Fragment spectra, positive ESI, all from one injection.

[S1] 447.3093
{447.3085, 100} [C27H43O5+ precursor]
{255.2099, 91} [C19H27+]
{273.2211, 63} [C19H29O+]
{159.1161, 18} [C12H15+]
{147.1177, 16}
{274.2229, 13}
{256.2125, 10}
{173.1328, 9} [C13H17+]
{445.2883, 9}
{161.1314, 8} [C12H17+]
{213.1670, 8}
{99.0448, 8} [C5H7O2+]
{445.3182, 8}
{133.1017, 7} [C10H13+]
{145.1004, 7} [C11H13+]
{109.1076, 6}
{148.1198, 6}
{163.1050, 5}
Result: Ion C27H43O5+, likely [M+H]+ of C27H42O5; structure open. tR 6.0 min.
Structure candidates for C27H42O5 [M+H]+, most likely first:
CC1COC2(OC3CC4C5CCC6CC(O)CCC6(C)C5CCC4(C)C3C2C)C(O)C1=O: 30%
CC1C2C(CC3C4CCC5CC(O)CCC5(C)C4CCC32C)OC12CCC(C(=O)O)CO2 (in silico): 4%
not listed: 66%

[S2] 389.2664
{371.2575, 100} [C24H35O3+ loss of H2O]
{373.2728, 87}
{309.2566, 74} [C23H33+ loss of CH4O4]
{355.2621, 71}
{325.2524, 50}
{145.1001, 40} [C11H13+]
{147.1160, 27} [C11H15+]
{353.2480, 23} [C24H33O2+ loss of 2 H2O]
{199.1481, 22} [C15H19+]
{372.2609, 20}
{215.1785, 19} [C16H23+]
{337.2528, 18}
{327.2676, 17} [C23H35O+ loss of CH2O3]
{149.1328, 14} [C11H17+]
{133.1021, 14}
{201.1636, 13} [C15H21+]
{310.2614, 12}
{307.2414, 12}
Result: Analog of methyl (3alpha)-3-hydroxy-12-oxocholan-24-oate (COC(=O)CCC(C)C1CCC2C3CCC4CC(O)CCC4(C)C3CC(=O)C12C); mass difference -16.0313, -CH4. So [M+H]+ of C24H36O4. The formula is firmer than the structure. tR 5.0 min.

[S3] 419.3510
{177.0903, 100} [C11H13O2+]
{137.0594, 59} [C8H9O2+]
{191.1060, 45} [C12H15O2+]
{163.0751, 26} [C10H11O2+]
{401.3372, 23}
{419.3536, 10} [C27H47O3+ precursor]
{178.0929, 10}
{402.3477, 9}
{417.3435, 6}
{417.2993, 5}
{138.0635, 5}
{273.2215, 5} [C19H29O+]
Result: Ion C27H47O3+, likely [M+H]+ of C27H46O3; structure open. Class: Prenol lipids. tR 7.6 min.
Structure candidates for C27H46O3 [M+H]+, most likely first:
Cc1cc(O)cc2c1OC(C)(CCCC(C)CCCC(C)CCCC(C)CO)CC2: 49%
not listed: 51%

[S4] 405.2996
{151.0745, 100} [C9H11O2+]
{387.2899, 24} [C25H39O3+ loss of H2O]
{152.0793, 13}
{191.1052, 12} [C12H15O2+]
{388.2943, 6}
Result: Ion formula C25H41O4+; adduct and structure open. Class: Prenol lipids. tR 6.7 min.

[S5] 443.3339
{443.3345, 100} [C23H48NaO6+ precursor]
{165.0907, 11} [C10H13O2+]
{166.0941, 1}
{441.3196, 1}
{427.3590, 1}
Result: Ion C23H48NaO6+, likely [M+Na]+ of C23H48O6; structure open. Class: Organooxygen compounds. Another ion of the same compound would help confirm this. tR 6.5 min.

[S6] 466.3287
{466.3283, 100} [C23H49NO6P+ precursor]
{294.3153, 32} [C20H40N+]
{312.3277, 10}
{165.0911, 6} [C10H13O2+]
{295.3179, 6}
{448.3179, 5} [C23H47NO5P+ loss of H2O]
{89.0590, 5}
{392.2916, 3} [C20H43NO4P+ loss of C3H6O2]
{155.0092, 3} [C3H8O5P+]
{423.2900, 3}
{85.1011, 2} [C6H13+]
{431.2848, 2}
{133.0864, 2}
{99.1170, 2} [C7H15+]
{142.0279, 1}
{313.3397, 1}
{449.3205, 1}
Result: Ion C23H49NO6P+, likely [M+H]+ of C23H48NO6P; structure open. Class: Glycerophospholipids. tR 6.5 min.
Structure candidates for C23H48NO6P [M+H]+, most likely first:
CCCCCCCCC=CCCCCCCCCNCCOP(=O)(O)OCC(O)CO (in silico): 9%
not listed: 91%

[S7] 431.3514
{431.3511, 100} [C28H47O3+ precursor]
{151.0751, 95} [C9H11O2+]
{221.1165, 10} [C13H17O3+]
{152.0774, 9}
{191.1096, 9}
{123.0813, 6}
{177.0916, 5} [C11H13O2+]
{203.1011, 5}
{205.1205, 4} [C13H17O2+]
{97.0999, 4} [C7H13+]
{231.1368, 4} [C15H19O2+]
Result: Ion formula C28H47O3+; adduct and structure open. tR 6.7 min.

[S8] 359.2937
{359.2930, 100} [C24H39O2+ precursor]
{149.1312, 24} [C11H17+]
{135.1159, 23} [C10H15+]
{95.0853, 17} [C7H11+]
{163.1487, 16} [C12H19+]
{121.1006, 16} [C9H13+]
{341.2860, 13}
{323.2735, 13} [C24H35+ loss of 2 H2O]
{177.1628, 12} [C13H21+]
{81.0700, 12} [C6H9+]
{109.1013, 12} [C8H13+]
{181.1214, 12} [C11H17O2+]
{263.2024, 10}
{209.1526, 10} [C13H21O2+]
{195.1384, 10} [C12H19O2+]
{249.1838, 10} [C16H25O2+]
{189.1635, 9} [C14H21+]
{107.0856, 8} [C8H11+]
Result: Ion formula C24H39O2+; adduct and structure open. Class: Steroids and steroid derivatives. tR 6.1 min.

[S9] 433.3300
{433.3316, 100} [C27H45O4+ precursor]
{273.2214, 50} [C19H29O+]
{255.2104, 48} [C19H27+]
{271.2067, 27} [C19H27O+]
{415.3206, 27} [C27H43O3+ loss of H2O]
{274.2258, 11}
{161.1320, 11} [C12H17+]
{256.2138, 11}
{253.1958, 10}
{272.2108, 9}
{147.1166, 7} [C11H15+]
{159.1179, 5}
{173.1300, 5}
{289.2131, 5}
{416.3299, 4}
{119.0871, 4}
{145.0993, 4}
{254.1998, 4}
Result: Ion C27H45O4+, likely [M+H]+ of C27H44O4; structure open. tR 6.2 min.

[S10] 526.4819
{236.2361, 100} [C16H30N+]
{508.4698, 32} [C32H62NO3+ loss of H2O]
{224.2356, 32} [C15H30N+]
{490.4611, 20} [C32H60NO2+ loss of 2 H2O]
{184.8872, 18}
{320.8615, 15}
{254.2491, 15}
{237.2370, 15}
{524.8320, 15}
{226.9472, 12}
{190.9070, 9}
{523.5969, 9}
{322.8695, 7}
{524.3191, 7}
{509.4826, 6}
{477.1395, 6}
{509.3958, 6}
{127.0770, 6}
Result: Ion formula C32H64NO4+; adduct and structure open. Class: Sphingolipids. tR 9.0 min.

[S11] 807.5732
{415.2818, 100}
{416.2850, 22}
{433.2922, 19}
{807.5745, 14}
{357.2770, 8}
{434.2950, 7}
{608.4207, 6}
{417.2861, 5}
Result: Ion formula C48H80NaO8+; adduct and structure open. Class: Steroids and steroid derivatives. tR 5.2 min.

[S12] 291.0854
{139.0391, 100} [C7H7O3+]
{291.0833, 58} [C15H15O6+ precursor]
{123.0442, 35} [C7H7O2+]
{207.0641, 22} [C11H11O4+ loss of C4H4O2]
{147.0440, 14} [C9H7O2+]
{207.0430, 13}
{165.0571, 12}
{232.0493, 12}
{161.0592, 11} [C10H9O2+]
{229.0580, 10}
{237.0628, 9}
{217.9994, 9}
{143.0486, 8} [C10H7O+]
{220.9955, 8}
{255.0220, 7}
{256.9362, 7}
{137.0556, 6}
{164.0807, 6}
Result: Ion formula C15H15O6+; adduct and structure open. tR 1.4 min.
Structure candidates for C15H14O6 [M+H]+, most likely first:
epicatechin, Oc1cc(O)c2c(c1)OC(c1ccc(O)c(O)c1)C(O)C2: 35%
3`,4,4`,5,7-Pentahydroxyflavan, Oc1cc(O)c2c(c1)OC(c1ccc(O)c(O)c1)CC2O: 4%
not listed: 61%

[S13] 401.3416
{137.0593, 100} [C8H9O2+]
{177.0902, 34} [C11H13O2+]
{191.1046, 15}
{151.0749, 10} [C9H11O2+]
{163.0755, 10} [C10H11O2+]
{138.0641, 7}
{85.0995, 6}
{399.2997, 5}
{192.1087, 4}
{178.0930, 4}
Result: Ion formula C27H45O2+; adduct and structure open. Class: Prenol lipids. tR 7.5 min.
Structure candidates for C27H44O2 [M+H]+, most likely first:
CC(=CCCC1(C)CCc2cc(O)cc(C)c2O1)CCCC(C)CCCC(C)C: 30%
not listed: 70%

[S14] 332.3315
{332.3297, 100} [C23H42N+ precursor]
{240.2669, 23} [C16H34N+ loss of C7H8]
{149.0593, 14}
{91.0540, 13} [C7H7+]
{241.2709, 4}
{150.0639, 3}
{134.0697, 2}
{312.3316, 2}
{151.0413, 2}
{109.0992, 2}
{241.9446, 1}
{245.2264, 1} [C18H29+ loss of C5H13N]
{133.0800, 1}
{79.0530, 1} [C6H7+]
{158.0156, 1}
{197.0108, 1}
{136.9275, 1}
{262.1198, 1}
Result: Ion formula C23H42N+; adduct and structure open. Class: Benzene and substituted derivatives. tR 6.3 min.

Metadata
Organism: Homo sapiens
Mass spectrometer: maXis
Material: feces
Project: Danone fermentation study
MassIVE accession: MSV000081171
